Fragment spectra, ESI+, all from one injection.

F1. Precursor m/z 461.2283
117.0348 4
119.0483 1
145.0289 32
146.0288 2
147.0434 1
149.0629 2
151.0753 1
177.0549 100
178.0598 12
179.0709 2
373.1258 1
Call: No annotation. Elutes at 3.2 min.

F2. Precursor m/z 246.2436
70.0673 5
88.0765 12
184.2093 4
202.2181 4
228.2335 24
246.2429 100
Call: Likely formula C14H31NO2 ([M+H]+, ion C14H32NO2+). Elutes at 5.0 min.
Candidates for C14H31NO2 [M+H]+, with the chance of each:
3-(undecylamino)propane-1,2-diol, CCCCCCCCCCCNCC(O)CO, p=0.22
other, p=0.78

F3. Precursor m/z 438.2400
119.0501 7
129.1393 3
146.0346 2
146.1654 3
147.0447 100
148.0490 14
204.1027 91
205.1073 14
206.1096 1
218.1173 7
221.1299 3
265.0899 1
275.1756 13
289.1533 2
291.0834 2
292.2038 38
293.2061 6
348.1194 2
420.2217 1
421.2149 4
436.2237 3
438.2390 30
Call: C25H31N3O4, seen as [M+H]+. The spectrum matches Dicoumaroyl Spermidine, O=C(C=Cc1ccc(O)cc1)NCCCCNCCCNC(=O)C=Cc1ccc(O)cc1 (MSI level 2). Belongs to Benzenoids / Benzene and substituted derivatives. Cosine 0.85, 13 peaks. Elutes at 3.7 min.

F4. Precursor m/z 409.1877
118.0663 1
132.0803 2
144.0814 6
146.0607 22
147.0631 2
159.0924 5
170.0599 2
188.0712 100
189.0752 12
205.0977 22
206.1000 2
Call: Ion formula C22H25N4O4+; adduct and structure open. Likely class: Indoles and derivatives. Elutes at 0.9 min.
Candidates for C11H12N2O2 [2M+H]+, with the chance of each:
Tryptophan, NC(Cc1c[nH]c2ccccc12)C(=O)O, p=0.30
other, p=0.70

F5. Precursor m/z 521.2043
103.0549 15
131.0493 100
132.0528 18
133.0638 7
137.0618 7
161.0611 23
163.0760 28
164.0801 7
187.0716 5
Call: Fragments: 163.0760 C10H11O2+, 131.0493 C9H7O+. Ion formula C26H33O11+; adduct and structure open. Elutes at 3.3 min.

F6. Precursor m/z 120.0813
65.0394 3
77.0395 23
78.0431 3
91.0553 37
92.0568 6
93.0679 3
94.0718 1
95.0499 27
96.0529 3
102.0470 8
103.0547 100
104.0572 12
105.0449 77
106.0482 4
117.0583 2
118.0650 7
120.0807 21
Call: Ion formula C8H10N+; adduct and structure open. Elutes at 0.5 min.

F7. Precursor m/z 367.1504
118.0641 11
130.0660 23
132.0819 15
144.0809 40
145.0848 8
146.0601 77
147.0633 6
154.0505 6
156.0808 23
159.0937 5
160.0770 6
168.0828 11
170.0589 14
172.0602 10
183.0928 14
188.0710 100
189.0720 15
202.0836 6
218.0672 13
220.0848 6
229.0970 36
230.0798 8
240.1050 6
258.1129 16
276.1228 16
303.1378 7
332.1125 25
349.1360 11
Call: Fragment formulas: 188.0710 C11H10NO2+, 146.0601 C9H8NO+, 144.0809 C10H10N+. Tentative: 1-beta-D-Glucopyranosyl-L-tryptophan (C17H22N2O7, [M+H]+), NC(Cc1cn(C2OC(CO)C(O)C(O)C2O)c2ccccc12)C(=O)O, or a close isomer. Class: Nucleosides, nucleotides, and analogues > Nucleoside and nucleotide analogues. Elutes at 0.8 min.

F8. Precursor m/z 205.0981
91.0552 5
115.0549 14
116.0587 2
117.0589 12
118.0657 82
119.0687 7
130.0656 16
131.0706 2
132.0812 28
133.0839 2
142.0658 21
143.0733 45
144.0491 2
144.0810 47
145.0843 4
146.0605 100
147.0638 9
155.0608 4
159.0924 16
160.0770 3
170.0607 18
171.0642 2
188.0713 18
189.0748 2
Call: Main product ions: 146.0605 C9H8NO+, 118.0657 C8H8N+. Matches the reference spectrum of Tryptophan. Formula C11H12N2O2, ion [M+H]+, structure NC(Cc1c[nH]c2ccccc12)C(=O)O. Compound class: Organoheterocyclic compounds > Indoles and derivatives. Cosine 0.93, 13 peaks. Elutes at 0.9 min.

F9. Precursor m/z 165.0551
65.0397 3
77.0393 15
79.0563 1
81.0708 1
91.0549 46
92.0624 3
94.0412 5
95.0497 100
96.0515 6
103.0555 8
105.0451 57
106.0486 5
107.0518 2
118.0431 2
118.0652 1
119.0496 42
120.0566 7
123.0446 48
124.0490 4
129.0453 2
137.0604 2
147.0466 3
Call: Main product ions: 123.0446 C7H7O2+, 95.0497 C6H7O+, 91.0549 C7H7+. Ion formula C9H9O3+; adduct and structure open. Elutes at 0.3 min.

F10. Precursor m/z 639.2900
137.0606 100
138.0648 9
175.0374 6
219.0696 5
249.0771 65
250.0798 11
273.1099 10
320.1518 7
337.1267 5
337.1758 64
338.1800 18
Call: Unknown. Elutes at 3.5 min.

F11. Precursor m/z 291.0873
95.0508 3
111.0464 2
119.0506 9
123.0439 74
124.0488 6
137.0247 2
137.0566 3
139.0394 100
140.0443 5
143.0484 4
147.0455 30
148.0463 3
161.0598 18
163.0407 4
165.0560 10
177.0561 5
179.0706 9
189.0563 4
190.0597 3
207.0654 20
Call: Assigned ions: 139.0394 C7H7O3+, 123.0439 C7H7O2+. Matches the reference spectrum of epicatechin. Formula C15H14O6, ion [M+H]+, structure Oc1cc(O)c2c(c1)OC(c1ccc(O)c(O)c1)C(O)C2. The spectrum does not separate it from 3`,4,4`,5,7-Pentahydroxyflavan (Oc1cc(O)c2c(c1)OC(c1ccc(O)c(O)c1)CC2O). Class: Flavonoids. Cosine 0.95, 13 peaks. Elutes at 3.1 min.

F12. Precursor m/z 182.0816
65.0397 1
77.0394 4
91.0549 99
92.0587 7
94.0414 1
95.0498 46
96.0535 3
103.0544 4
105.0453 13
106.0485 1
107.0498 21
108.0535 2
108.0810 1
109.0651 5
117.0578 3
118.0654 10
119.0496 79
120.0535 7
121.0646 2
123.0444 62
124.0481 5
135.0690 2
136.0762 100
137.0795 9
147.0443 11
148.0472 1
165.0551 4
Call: Tyrosine, C9H11NO3, [M+H]+, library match (level 2). SMILES NC(Cc1ccc(O)cc1)C(=O)O. Compound class: Organic acids and derivatives / Carboxylic acids and derivatives. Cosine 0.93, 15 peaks. Elutes at 0.3 min.

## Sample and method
Source given for the study: food metagenome
Instrument: maXis
Study design: Untargeted LC-MS/MS metabolomics of a wide range of fruit, vegetable and other plant foods extracted with ethanol, as part of the Global FoodOmics project. Runs are single food items, with solvent blanks and standard mixes; no treatment comparison is intended.
Preparation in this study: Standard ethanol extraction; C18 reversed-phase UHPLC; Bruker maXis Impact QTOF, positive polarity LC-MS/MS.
Material: taro root
Method: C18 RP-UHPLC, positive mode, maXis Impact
Extract: ethanol
Dataset: GFOP - Food - Plate20 fruit/veg
Tags: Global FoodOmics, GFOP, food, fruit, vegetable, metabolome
